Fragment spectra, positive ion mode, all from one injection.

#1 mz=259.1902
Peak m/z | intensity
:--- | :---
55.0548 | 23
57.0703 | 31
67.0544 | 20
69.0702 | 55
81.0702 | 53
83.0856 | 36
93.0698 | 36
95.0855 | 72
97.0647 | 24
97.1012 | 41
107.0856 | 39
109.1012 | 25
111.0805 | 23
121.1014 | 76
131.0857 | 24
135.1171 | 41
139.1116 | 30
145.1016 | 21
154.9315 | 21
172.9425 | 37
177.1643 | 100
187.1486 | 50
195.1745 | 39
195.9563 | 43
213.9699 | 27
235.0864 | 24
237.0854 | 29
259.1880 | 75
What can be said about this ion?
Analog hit: Brassylic acid | O=C(O)CCCCCCCCCCCC(=O)O | [M+H]+ | delta +14.0157 | +CH2. Formula C14H26O4, [M+H]+. Treat the relationship as a lead only. Eluted at 315 s.
Assigned peaks: m/z 55.0548 C4H7+; m/z 57.0703 C4H9+; m/z 67.0544 C5H7+; m/z 69.0702 C5H9+; m/z 81.0702 C6H9+; m/z 83.0856 C6H11+; m/z 93.0698 C7H9+; m/z 95.0855 C7H11+; m/z 97.0647 C6H9O+; m/z 97.1012 C7H13+; m/z 107.0856 C8H11+; m/z 109.1012 C8H13+; m/z 111.0805 C7H11O+; m/z 121.1014 C9H13+; m/z 131.0857 C10H11+; m/z 135.1171 C10H15+; m/z 139.1116 C9H15O+; m/z 145.1016 C11H13+; m/z 177.1643 C13H21+ (loss of CH6O4); m/z 187.1486 C14H19+ (loss of H8O4); m/z 195.1745 C13H23O+ (loss of CH2O2 + H2O); m/z 259.1880 C14H27O4+ precursor

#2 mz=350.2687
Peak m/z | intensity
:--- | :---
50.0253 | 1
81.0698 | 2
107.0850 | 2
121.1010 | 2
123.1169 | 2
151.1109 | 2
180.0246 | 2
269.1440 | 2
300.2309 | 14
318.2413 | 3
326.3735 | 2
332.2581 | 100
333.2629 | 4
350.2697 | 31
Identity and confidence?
Ion C21H36NO3+, likely [M+H]+ of C21H35NO3; structure open. Confidence 0.99. Eluted at 318 s.
Candidates for C21H35NO3 [M+H]+, with the chance of each: CCC1(O)CC2C3CC(OC)=C(OC)C=C3CCN2CC1CC(C)C (0.06); COC(=O)NC1CCC2C3CCC4CC(O)CCC4(C)C3CCC12C (0.04); something else (0.90)
Assigned peaks: m/z 300.2309 C20H30NO+ (loss of CH6O2); m/z 332.2581 C21H34NO2+ (loss of H2O); m/z 350.2697 C21H36NO3+ precursor

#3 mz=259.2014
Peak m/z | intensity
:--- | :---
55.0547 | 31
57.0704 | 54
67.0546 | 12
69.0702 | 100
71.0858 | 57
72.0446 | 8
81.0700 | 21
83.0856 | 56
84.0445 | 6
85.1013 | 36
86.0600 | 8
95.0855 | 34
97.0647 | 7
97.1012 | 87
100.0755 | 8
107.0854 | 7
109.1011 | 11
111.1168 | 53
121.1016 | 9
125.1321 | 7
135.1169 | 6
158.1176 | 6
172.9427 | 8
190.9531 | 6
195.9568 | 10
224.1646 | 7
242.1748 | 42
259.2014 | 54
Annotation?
The ion is C13H27N2O3+. Confidence 0.94. Eluted at 319 s.
Assigned peaks: m/z 55.0547 C4H7+; m/z 57.0704 C4H9+; m/z 67.0546 C5H7+; m/z 69.0702 C5H9+; m/z 71.0858 C5H11+; m/z 72.0446 C3H6NO+; m/z 81.0700 C6H9+; m/z 83.0856 C6H11+; m/z 84.0445 C4H6NO+; m/z 85.1013 C6H13+; m/z 86.0600 C4H8NO+; m/z 95.0855 C7H11+; m/z 97.0647 C6H9O+; m/z 97.1012 C7H13+; m/z 100.0755 C5H10NO+; m/z 107.0854 C8H11+; m/z 109.1011 C8H13+; m/z 111.1168 C8H15+; m/z 121.1016 C9H13+; m/z 125.1321 C9H17+; m/z 135.1169 C10H15+; m/z 158.1176 C8H16NO2+; m/z 224.1646 C13H22NO2+ (loss of H2O + NH3); m/z 242.1748 C13H24NO3+ (loss of NH3); m/z 259.2014 C13H27N2O3+ precursor

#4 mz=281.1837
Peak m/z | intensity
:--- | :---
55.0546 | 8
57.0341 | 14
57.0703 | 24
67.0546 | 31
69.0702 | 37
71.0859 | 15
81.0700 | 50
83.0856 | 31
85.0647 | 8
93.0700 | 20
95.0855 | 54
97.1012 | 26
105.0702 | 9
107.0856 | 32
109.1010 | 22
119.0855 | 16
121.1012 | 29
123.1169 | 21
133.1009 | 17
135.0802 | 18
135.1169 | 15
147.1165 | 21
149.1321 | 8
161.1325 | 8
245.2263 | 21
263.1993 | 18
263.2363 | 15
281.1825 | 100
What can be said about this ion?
The ion is C13H26N2NaO3+. This ion alone may not settle the call. Confidence 0.92. Eluted at 320 s.
Assigned peaks: m/z 55.0546 C4H7+; m/z 57.0341 C3H5O+; m/z 57.0703 C4H9+; m/z 67.0546 C5H7+; m/z 69.0702 C5H9+; m/z 71.0859 C5H11+; m/z 81.0700 C6H9+; m/z 83.0856 C6H11+; m/z 85.0647 C5H9O+; m/z 93.0700 C7H9+; m/z 95.0855 C7H11+; m/z 97.1012 C7H13+; m/z 105.0702 C8H9+; m/z 107.0856 C8H11+; m/z 109.1010 C8H13+; m/z 119.0855 C9H11+; m/z 121.1012 C9H13+; m/z 123.1169 C9H15+; m/z 133.1009 C10H13+; m/z 135.0802 C9H11O+; m/z 135.1169 C10H15+; m/z 147.1165 C11H15+; m/z 149.1321 C11H17+; m/z 161.1325 C12H17+; m/z 281.1825 C13H26N2NaO3+ precursor

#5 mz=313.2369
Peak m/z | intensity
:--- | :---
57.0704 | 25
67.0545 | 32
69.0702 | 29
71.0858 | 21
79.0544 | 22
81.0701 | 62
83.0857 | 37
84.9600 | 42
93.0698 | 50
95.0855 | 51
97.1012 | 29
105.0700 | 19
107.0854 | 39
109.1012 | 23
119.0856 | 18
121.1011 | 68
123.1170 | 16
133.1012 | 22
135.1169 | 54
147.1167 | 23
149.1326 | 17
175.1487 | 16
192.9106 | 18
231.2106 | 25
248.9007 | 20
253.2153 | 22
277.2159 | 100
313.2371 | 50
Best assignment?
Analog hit: FA 18:2;O3 | [M+H-H2O]+ | delta +2.0157 | +H2. Ion formula C18H33O4+. Suggests two more hydrogens (a reduced form). Treat the relationship as a lead only. Eluted at 324 s.
Assigned peaks: m/z 57.0704 C4H9+; m/z 67.0545 C5H7+; m/z 69.0702 C5H9+; m/z 71.0858 C5H11+; m/z 79.0544 C6H7+; m/z 81.0701 C6H9+; m/z 83.0857 C6H11+; m/z 93.0698 C7H9+; m/z 95.0855 C7H11+; m/z 97.1012 C7H13+; m/z 105.0700 C8H9+; m/z 107.0854 C8H11+; m/z 109.1012 C8H13+; m/z 119.0856 C9H11+; m/z 121.1011 C9H13+; m/z 123.1170 C9H15+; m/z 133.1012 C10H13+; m/z 135.1169 C10H15+; m/z 147.1167 C11H15+; m/z 149.1326 C11H17+; m/z 231.2106 C17H27+ (loss of CH6O4); m/z 277.2159 C18H29O2+ (loss of 2 H2O); m/z 313.2371 C18H33O4+ precursor

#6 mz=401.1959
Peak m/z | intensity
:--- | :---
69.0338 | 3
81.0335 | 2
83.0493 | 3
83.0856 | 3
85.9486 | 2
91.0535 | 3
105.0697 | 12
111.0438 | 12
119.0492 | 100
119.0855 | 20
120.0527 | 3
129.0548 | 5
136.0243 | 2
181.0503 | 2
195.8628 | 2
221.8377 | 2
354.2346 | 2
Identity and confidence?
Ion formula probably C23H29O6+. Confidence 0.64. Eluted at 325 s.
Assigned peaks: m/z 105.0697 C8H9+; m/z 111.0438 C6H7O2+; m/z 119.0492 C8H7O+; m/z 119.0855 C9H11+; m/z 129.0548 C6H9O3+

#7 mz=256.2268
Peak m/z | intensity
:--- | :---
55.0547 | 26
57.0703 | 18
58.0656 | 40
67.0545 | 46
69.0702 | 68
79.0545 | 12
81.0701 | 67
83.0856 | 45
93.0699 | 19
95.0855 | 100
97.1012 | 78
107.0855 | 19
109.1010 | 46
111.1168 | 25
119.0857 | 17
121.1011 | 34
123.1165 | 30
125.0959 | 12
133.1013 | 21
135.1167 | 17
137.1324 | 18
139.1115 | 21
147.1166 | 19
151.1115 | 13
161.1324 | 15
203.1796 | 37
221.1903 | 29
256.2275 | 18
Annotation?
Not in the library, but it fragments like FA 16:1 offset by +0.9952 = +N -CH. Formula C15H29NO2, [M+H]+. Treat the relationship as a lead only. Eluted at 328 s.
Assigned peaks: m/z 55.0547 C4H7+; m/z 57.0703 C4H9+; m/z 58.0656 C3H8N+; m/z 67.0545 C5H7+; m/z 69.0702 C5H9+; m/z 79.0545 C6H7+; m/z 81.0701 C6H9+; m/z 83.0856 C6H11+; m/z 93.0699 C7H9+; m/z 95.0855 C7H11+; m/z 97.1012 C7H13+; m/z 107.0855 C8H11+; m/z 109.1010 C8H13+; m/z 111.1168 C8H15+; m/z 121.1011 C9H13+; m/z 123.1165 C9H15+; m/z 125.0959 C8H13O+; m/z 135.1167 C10H15+; m/z 137.1324 C10H17+; m/z 139.1115 C9H15O+; m/z 256.2275 C15H30NO2+ precursor

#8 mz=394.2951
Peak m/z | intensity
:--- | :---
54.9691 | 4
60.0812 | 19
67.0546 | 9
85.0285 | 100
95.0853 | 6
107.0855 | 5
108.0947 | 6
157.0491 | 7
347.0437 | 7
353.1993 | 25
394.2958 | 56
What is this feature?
The ion is C23H40NO4+. Likely class: Fatty Acyls. Confidence 1.00. Eluted at 342 s.
Assigned peaks: m/z 60.0812 C3H10N+; m/z 67.0546 C5H7+; m/z 85.0285 C4H5O2+; m/z 95.0853 C7H11+; m/z 107.0855 C8H11+; m/z 157.0491 C7H9O4+; m/z 394.2958 C23H40NO4+ precursor

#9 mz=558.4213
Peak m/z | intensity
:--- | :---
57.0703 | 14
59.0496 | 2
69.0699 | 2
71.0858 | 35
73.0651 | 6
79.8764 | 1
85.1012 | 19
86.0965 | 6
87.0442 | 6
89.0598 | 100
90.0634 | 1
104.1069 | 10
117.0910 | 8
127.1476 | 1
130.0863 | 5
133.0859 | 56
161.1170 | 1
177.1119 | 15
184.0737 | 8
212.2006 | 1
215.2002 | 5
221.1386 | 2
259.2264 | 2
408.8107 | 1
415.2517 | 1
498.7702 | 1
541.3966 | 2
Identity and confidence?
The ion is C27H60NO10+. Confidence 1.00. Eluted at 358 s.
Assigned peaks: m/z 57.0703 C4H9+; m/z 71.0858 C5H11+; m/z 73.0651 C4H9O+; m/z 85.1012 C6H13+; m/z 87.0442 C4H7O2+; m/z 89.0598 C4H9O2+; m/z 117.0910 C6H13O2+; m/z 133.0859 C6H13O3+; m/z 177.1119 C8H17O4+; m/z 215.2002 C13H27O2+

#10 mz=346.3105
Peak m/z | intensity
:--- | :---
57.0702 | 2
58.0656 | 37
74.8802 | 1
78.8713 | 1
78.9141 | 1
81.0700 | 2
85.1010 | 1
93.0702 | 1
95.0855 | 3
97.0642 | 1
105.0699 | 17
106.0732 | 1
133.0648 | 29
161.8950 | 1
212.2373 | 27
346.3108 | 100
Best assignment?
Ion C23H40NO+, likely [M]+ of C23H40NO; structure open. Confidence 0.86. Eluted at 359 s.
Candidates for C23H40NO [M]+, with the chance of each: CCCCCCCCCCCC[N+](C)(C)Cc1ccc(C(C)=O)cc1 (in silico) (0.20); dodecyl-dimethyl-[(2R)-1-oxo-1-phenylpropan-2-yl]azanium, CCCCCCCCCCCC[N+](C)(C)C(C)C(=O)c1ccccc1 (0.03); something else (0.77)
Assigned peaks: m/z 57.0702 C4H9+; m/z 58.0656 C3H8N+; m/z 81.0700 C6H9+; m/z 95.0855 C7H11+; m/z 105.0699 C8H9+; m/z 133.0648 C9H9O+; m/z 212.2373 C14H30N+; m/z 346.3108 C23H40NO+ precursor

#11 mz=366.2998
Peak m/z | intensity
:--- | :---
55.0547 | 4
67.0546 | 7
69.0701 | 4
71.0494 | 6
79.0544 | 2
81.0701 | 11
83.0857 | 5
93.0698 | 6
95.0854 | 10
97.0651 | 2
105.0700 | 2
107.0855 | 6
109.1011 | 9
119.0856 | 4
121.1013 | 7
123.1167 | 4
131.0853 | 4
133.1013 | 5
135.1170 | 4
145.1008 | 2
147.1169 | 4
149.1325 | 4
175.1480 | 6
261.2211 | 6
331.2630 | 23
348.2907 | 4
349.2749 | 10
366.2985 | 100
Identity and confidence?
The ion is C22H40NO3+. Confidence 0.99. Eluted at 360 s.
Assigned peaks: m/z 55.0547 C4H7+; m/z 67.0546 C5H7+; m/z 69.0701 C5H9+; m/z 71.0494 C4H7O+; m/z 79.0544 C6H7+; m/z 81.0701 C6H9+; m/z 83.0857 C6H11+; m/z 93.0698 C7H9+; m/z 95.0854 C7H11+; m/z 97.0651 C6H9O+; m/z 105.0700 C8H9+; m/z 107.0855 C8H11+; m/z 109.1011 C8H13+; m/z 119.0856 C9H11+; m/z 121.1013 C9H13+; m/z 123.1167 C9H15+; m/z 131.0853 C10H11+; m/z 133.1013 C10H13+; m/z 135.1170 C10H15+; m/z 145.1008 C11H13+; m/z 147.1169 C11H15+; m/z 149.1325 C11H17+; m/z 175.1480 C13H19+; m/z 261.2211 C18H29O+; m/z 331.2630 C22H35O2+ (loss of H2O + NH3); m/z 348.2907 C22H38NO2+ (loss of H2O); m/z 349.2749 C22H37O3+ (loss of NH3); m/z 366.2985 C22H40NO3+ precursor

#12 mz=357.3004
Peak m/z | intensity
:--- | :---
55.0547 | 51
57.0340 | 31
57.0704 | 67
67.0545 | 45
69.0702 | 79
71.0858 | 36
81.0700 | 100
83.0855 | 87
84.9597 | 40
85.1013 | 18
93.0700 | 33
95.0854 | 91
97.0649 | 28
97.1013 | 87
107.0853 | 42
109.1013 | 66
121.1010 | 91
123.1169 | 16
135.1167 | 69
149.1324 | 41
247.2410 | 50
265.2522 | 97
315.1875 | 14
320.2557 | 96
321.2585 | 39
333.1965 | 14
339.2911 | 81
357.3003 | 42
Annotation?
[M+H]+ of MG 18:1, C21H40O4. Confidence 0.94. Eluted at 383 s.
Assigned peaks: m/z 55.0547 C4H7+; m/z 57.0340 C3H5O+; m/z 57.0704 C4H9+; m/z 67.0545 C5H7+; m/z 69.0702 C5H9+; m/z 71.0858 C5H11+; m/z 81.0700 C6H9+; m/z 83.0855 C6H11+; m/z 85.1013 C6H13+; m/z 93.0700 C7H9+; m/z 95.0854 C7H11+; m/z 97.0649 C6H9O+; m/z 97.1013 C7H13+; m/z 107.0853 C8H11+; m/z 109.1013 C8H13+; m/z 121.1010 C9H13+; m/z 123.1169 C9H15+; m/z 135.1167 C10H15+; m/z 149.1324 C11H17+; m/z 247.2410 C18H31+; m/z 265.2522 C18H33O+ (loss of C3H8O3); m/z 357.3003 C21H41O4+ precursor

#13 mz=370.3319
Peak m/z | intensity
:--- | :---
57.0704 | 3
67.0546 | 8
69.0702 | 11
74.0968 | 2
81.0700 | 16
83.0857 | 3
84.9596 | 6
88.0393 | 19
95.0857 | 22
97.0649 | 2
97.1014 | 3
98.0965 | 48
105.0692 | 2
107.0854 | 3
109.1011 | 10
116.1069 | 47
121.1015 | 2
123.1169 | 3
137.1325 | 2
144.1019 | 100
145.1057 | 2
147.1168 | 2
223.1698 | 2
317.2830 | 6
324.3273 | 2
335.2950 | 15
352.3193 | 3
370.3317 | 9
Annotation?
Ion C22H44NO3+, likely [M+H]+ of C22H43NO3; structure open. Confidence 0.87. Eluted at 383 s.
Assigned peaks: m/z 67.0546 C5H7+; m/z 69.0702 C5H9+; m/z 81.0700 C6H9+; m/z 88.0393 C3H6NO2+; m/z 95.0857 C7H11+; m/z 98.0965 C6H12N+; m/z 109.1011 C8H13+; m/z 116.1069 C6H14NO+; m/z 144.1019 C7H14NO2+; m/z 317.2830 C22H37O+ (loss of 2 H2O + NH3); m/z 335.2950 C22H39O2+ (loss of H2O + NH3); m/z 370.3317 C22H44NO3+ precursor

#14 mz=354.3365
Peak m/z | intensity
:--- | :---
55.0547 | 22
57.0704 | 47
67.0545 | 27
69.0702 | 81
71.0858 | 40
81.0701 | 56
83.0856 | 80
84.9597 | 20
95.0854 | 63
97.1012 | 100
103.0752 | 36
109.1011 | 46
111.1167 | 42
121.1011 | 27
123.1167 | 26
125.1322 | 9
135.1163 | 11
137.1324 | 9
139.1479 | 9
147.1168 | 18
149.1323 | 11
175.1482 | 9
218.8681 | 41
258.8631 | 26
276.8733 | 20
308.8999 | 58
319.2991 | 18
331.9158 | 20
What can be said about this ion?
The ion is C22H44NO2+. Confidence 1.00. Eluted at 388 s.
Assigned peaks: m/z 55.0547 C4H7+; m/z 57.0704 C4H9+; m/z 67.0545 C5H7+; m/z 69.0702 C5H9+; m/z 71.0858 C5H11+; m/z 81.0701 C6H9+; m/z 83.0856 C6H11+; m/z 95.0854 C7H11+; m/z 97.1012 C7H13+; m/z 103.0752 C5H11O2+; m/z 109.1011 C8H13+; m/z 111.1167 C8H15+; m/z 121.1011 C9H13+; m/z 123.1167 C9H15+; m/z 125.1322 C9H17+; m/z 135.1163 C10H15+; m/z 137.1324 C10H17+; m/z 139.1479 C10H19+; m/z 147.1168 C11H15+; m/z 149.1323 C11H17+; m/z 175.1482 C13H19+; m/z 319.2991 C22H39O+ (loss of H2O + NH3)

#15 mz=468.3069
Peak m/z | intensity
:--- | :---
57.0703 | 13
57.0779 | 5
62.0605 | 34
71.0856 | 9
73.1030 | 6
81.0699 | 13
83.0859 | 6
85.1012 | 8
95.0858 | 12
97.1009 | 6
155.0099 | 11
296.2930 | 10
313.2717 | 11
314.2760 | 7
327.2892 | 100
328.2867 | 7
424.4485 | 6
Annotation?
Level 3: LPE 17:0 | C22H46NO7P | [M+H]+. Eluted at 391 s.
Assigned peaks: m/z 57.0703 C4H9+; m/z 62.0605 C2H8NO+; m/z 71.0856 C5H11+; m/z 81.0699 C6H9+; m/z 83.0859 C6H11+; m/z 85.1012 C6H13+; m/z 95.0858 C7H11+; m/z 97.1009 C7H13+; m/z 155.0099 C3H8O5P+; m/z 327.2892 C20H39O3+

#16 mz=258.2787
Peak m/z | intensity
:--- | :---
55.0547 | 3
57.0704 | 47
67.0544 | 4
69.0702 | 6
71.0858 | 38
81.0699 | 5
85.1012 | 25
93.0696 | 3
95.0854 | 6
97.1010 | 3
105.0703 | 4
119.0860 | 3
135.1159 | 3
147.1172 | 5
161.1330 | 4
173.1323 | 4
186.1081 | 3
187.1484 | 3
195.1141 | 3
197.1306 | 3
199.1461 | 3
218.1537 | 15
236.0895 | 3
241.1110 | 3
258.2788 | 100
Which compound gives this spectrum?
The ion is C16H36NO+. Confidence 1.00. Eluted at 395 s.
Assigned peaks: m/z 55.0547 C4H7+; m/z 57.0704 C4H9+; m/z 67.0544 C5H7+; m/z 69.0702 C5H9+; m/z 71.0858 C5H11+; m/z 81.0699 C6H9+; m/z 85.1012 C6H13+; m/z 95.0854 C7H11+; m/z 97.1010 C7H13+; m/z 258.2788 C16H36NO+ precursor

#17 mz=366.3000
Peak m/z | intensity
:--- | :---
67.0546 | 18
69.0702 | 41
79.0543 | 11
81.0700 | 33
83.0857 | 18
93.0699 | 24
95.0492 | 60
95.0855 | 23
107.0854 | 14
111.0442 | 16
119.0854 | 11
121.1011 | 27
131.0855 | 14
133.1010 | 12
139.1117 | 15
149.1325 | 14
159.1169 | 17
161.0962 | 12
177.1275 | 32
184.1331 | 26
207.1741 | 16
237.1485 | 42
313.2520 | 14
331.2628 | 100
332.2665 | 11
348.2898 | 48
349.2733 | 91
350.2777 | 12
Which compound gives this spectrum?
The ion is C22H40NO3+. Confidence 1.00. Eluted at 396 s.
Assigned peaks: m/z 67.0546 C5H7+; m/z 69.0702 C5H9+; m/z 79.0543 C6H7+; m/z 81.0700 C6H9+; m/z 83.0857 C6H11+; m/z 93.0699 C7H9+; m/z 95.0492 C6H7O+; m/z 95.0855 C7H11+; m/z 107.0854 C8H11+; m/z 111.0442 C6H7O2+; m/z 119.0854 C9H11+; m/z 121.1011 C9H13+; m/z 131.0855 C10H11+; m/z 133.1010 C10H13+; m/z 139.1117 C9H15O+; m/z 149.1325 C11H17+; m/z 159.1169 C12H15+; m/z 161.0962 C11H13O+; m/z 177.1275 C12H17O+; m/z 184.1331 C10H18NO2+; m/z 207.1741 C14H23O+; m/z 237.1485 C14H21O3+; m/z 313.2520 C22H33O+ (loss of 2 H2O + NH3); m/z 331.2628 C22H35O2+ (loss of H2O + NH3); m/z 348.2898 C22H38NO2+ (loss of H2O); m/z 349.2733 C22H37O3+ (loss of NH3)

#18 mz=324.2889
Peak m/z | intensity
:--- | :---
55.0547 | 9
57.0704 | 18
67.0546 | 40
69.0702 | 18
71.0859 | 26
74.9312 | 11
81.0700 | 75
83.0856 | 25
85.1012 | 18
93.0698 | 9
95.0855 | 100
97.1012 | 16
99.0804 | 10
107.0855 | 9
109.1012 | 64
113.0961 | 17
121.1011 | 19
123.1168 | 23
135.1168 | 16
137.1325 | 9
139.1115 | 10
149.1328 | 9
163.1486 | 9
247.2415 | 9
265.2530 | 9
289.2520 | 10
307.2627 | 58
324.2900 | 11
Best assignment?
The ion is C20H38NO2+. Confidence 1.00. Eluted at 408 s.
Assigned peaks: m/z 55.0547 C4H7+; m/z 57.0704 C4H9+; m/z 67.0546 C5H7+; m/z 69.0702 C5H9+; m/z 71.0859 C5H11+; m/z 81.0700 C6H9+; m/z 83.0856 C6H11+; m/z 85.1012 C6H13+; m/z 93.0698 C7H9+; m/z 95.0855 C7H11+; m/z 97.1012 C7H13+; m/z 99.0804 C6H11O+; m/z 107.0855 C8H11+; m/z 109.1012 C8H13+; m/z 113.0961 C7H13O+; m/z 121.1011 C9H13+; m/z 123.1168 C9H15+; m/z 135.1168 C10H15+; m/z 137.1325 C10H17+; m/z 139.1115 C9H15O+; m/z 149.1328 C11H17+; m/z 163.1486 C12H19+; m/z 247.2415 C18H31+ (loss of C2H7NO2); m/z 265.2530 C18H33O+ (loss of C2H5NO); m/z 289.2520 C20H33O+ (loss of H2O + NH3); m/z 307.2627 C20H35O2+ (loss of NH3); m/z 324.2900 C20H38NO2+ precursor

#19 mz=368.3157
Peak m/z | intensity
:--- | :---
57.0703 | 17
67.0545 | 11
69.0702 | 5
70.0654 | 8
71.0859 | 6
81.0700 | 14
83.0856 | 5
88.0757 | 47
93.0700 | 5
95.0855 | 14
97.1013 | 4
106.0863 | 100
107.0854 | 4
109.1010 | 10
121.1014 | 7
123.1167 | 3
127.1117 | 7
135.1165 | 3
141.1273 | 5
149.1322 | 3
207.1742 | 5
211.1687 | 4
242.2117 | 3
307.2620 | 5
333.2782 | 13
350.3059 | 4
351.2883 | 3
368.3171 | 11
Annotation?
[M+H]+ of FA 18:2 amide of diethanolamine, C22H41NO3. Confidence 0.91. Eluted at 411 s.
Assigned peaks: m/z 57.0703 C4H9+; m/z 67.0545 C5H7+; m/z 69.0702 C5H9+; m/z 70.0654 C4H8N+; m/z 71.0859 C5H11+; m/z 81.0700 C6H9+; m/z 83.0856 C6H11+; m/z 88.0757 C4H10NO+; m/z 93.0700 C7H9+; m/z 95.0855 C7H11+; m/z 97.1013 C7H13+; m/z 106.0863 C4H12NO2+; m/z 109.1010 C8H13+; m/z 121.1014 C9H13+; m/z 127.1117 C8H15O+; m/z 141.1273 C9H17O+; m/z 207.1742 C14H23O+; m/z 211.1687 C13H23O2+; m/z 307.2620 C20H35O2+ (loss of C2H7NO); m/z 333.2782 C22H37O2+ (loss of H2O + NH3); m/z 350.3059 C22H40NO2+ (loss of H2O); m/z 368.3171 C22H42NO3+ precursor

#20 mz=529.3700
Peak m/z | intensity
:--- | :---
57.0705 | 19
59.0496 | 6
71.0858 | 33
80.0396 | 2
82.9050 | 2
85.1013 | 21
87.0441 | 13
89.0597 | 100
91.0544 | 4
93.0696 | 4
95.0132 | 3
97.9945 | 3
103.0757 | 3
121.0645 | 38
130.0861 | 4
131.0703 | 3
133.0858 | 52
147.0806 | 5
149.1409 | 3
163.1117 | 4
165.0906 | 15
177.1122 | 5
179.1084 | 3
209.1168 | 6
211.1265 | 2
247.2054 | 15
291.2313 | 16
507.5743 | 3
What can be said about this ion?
Ion C29H53O8+, likely [M+H]+ of C29H52O8; structure open. Likely class: Phenol ethers. Confidence 0.98. Eluted at 416 s.
Candidates for C29H52O8 [M+H]+, with the chance of each: CCCCCCCCCc1ccc(OCCOCCOCCOCCOCCOCCOCCO)cc1 (0.43); CCCCCCC(C)(C)c1ccc(OCCOCCOCCOCCOCCOCCOCCO)cc1 (0.05); CCCCCCCCCc1ccccc1OCCOCCOCCOCCOCCOCCOCCO (0.03); something else (0.49)
Assigned peaks: m/z 57.0705 C4H9+; m/z 59.0496 C3H7O+; m/z 71.0858 C5H11+; m/z 85.1013 C6H13+; m/z 87.0441 C4H7O2+; m/z 93.0696 C7H9+; m/z 121.0645 C8H9O+; m/z 147.0806 C10H11O+; m/z 165.0906 C10H13O2+; m/z 209.1168 C12H17O3+; m/z 247.2054 C17H27O+; m/z 291.2313 C19H31O2+

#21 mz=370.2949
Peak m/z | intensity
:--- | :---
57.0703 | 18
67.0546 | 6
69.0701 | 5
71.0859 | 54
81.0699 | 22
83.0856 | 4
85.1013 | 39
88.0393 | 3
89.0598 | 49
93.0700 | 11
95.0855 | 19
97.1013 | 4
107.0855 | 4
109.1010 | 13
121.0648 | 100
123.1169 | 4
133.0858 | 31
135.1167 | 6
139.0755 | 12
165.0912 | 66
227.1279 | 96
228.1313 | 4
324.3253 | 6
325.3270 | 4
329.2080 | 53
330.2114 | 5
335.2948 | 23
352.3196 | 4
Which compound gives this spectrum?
Ion C21H40NO4+, likely [M+NH4]+ of C21H36O4; structure open. Confidence 0.94. Eluted at 419 s.
Candidates for C21H36O4 [M+NH4]+, with the chance of each: CCCCCCC(C)(C)c1ccc(OCCOCCOCCO)cc1 (0.30); something else (0.70)
Assigned peaks: m/z 57.0703 C4H9+; m/z 67.0546 C5H7+; m/z 69.0701 C5H9+; m/z 71.0859 C5H11+; m/z 81.0699 C6H9+; m/z 85.1013 C6H13+; m/z 93.0700 C7H9+; m/z 95.0855 C7H11+; m/z 107.0855 C8H11+; m/z 109.1010 C8H13+; m/z 121.0648 C8H9O+; m/z 123.1169 C9H15+; m/z 135.1167 C10H15+; m/z 139.0755 C8H11O2+; m/z 165.0912 C10H13O2+; m/z 227.1279 C12H19O4+

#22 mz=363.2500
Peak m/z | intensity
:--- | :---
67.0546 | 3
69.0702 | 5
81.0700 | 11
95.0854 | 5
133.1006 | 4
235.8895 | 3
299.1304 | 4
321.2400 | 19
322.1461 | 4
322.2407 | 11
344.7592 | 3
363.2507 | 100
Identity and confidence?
The ion is C20H36NaO4+. This ion alone may not settle the call. Confidence 0.96. Eluted at 420 s.
Assigned peaks: m/z 67.0546 C5H7+; m/z 69.0702 C5H9+; m/z 81.0700 C6H9+; m/z 95.0854 C7H11+; m/z 133.1006 C10H13+; m/z 321.2400 C18H34NaO3+ (loss of C2H2O); m/z 363.2507 C20H36NaO4+ precursor

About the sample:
Species: Mus musculus
Mass spectrometer: Q Exactive
Strain: C57BL/6N
Method: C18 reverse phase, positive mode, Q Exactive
Treatment: sleep deprivation
Extract: methanol-water (4:1)
Material: serum
Project: ONR Primary - plasma
Tags: sleep, GNPS, plasma, metabolomics
MassIVE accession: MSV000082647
